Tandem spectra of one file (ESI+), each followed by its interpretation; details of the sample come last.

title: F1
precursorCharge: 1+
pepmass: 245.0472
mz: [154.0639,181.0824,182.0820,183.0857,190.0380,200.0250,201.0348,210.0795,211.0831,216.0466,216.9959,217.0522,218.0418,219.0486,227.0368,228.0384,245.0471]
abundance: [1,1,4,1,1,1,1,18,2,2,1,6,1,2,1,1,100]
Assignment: Ion formula C13H10ClN2O+; adduct and structure open. Retention time: 3.2 min.

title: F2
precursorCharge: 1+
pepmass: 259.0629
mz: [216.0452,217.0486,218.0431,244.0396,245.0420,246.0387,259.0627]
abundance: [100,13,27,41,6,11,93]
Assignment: Ion C14H12ClN2O+, likely [M+H]+ of C14H11ClN2O; structure open. Retention time: 3.5 min.
Chance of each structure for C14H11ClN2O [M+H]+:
  6-chloro-2-methoxyacridin-9-amine, COc1ccc2nc3cc(Cl)ccc3c(N)c2c1, p=22%
  2-(2-chloro-4-methoxyphenyl)-1H-benzimidazole, COc1ccc(-c2nc3ccccc3[nH]2)c(Cl)c1, p=5%
  not listed, p=73%

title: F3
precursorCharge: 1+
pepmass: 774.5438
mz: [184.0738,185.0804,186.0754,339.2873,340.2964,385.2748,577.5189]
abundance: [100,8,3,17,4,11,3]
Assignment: The ion is best explained as C45H77NO7P+. Retention time: 7.6 min.

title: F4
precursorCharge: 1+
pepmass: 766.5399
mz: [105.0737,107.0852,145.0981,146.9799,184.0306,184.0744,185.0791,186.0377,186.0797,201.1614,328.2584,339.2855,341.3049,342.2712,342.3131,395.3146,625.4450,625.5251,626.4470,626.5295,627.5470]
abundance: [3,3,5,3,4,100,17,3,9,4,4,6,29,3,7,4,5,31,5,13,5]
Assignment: Ion formula C43H77NO8P+; adduct and structure open. Class: Glycerophospholipids. Retention time: 8.4 min.

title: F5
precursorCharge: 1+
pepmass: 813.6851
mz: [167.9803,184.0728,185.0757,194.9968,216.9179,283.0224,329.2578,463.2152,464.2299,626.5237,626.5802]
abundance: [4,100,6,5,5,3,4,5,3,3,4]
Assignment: Level 3: SM 42:2;O2 | C47H93N2O6P | [M+H]+. Retention time: 9.4 min.

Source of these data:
Source given for the study: animalia
Mass spectrometer: maXis
Preparation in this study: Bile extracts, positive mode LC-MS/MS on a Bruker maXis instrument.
Method: positive mode LC-MS/MS, maXis
Material: bile
Project: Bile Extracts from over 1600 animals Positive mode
Keywords: Bile Acids, Animals, Bile Salts
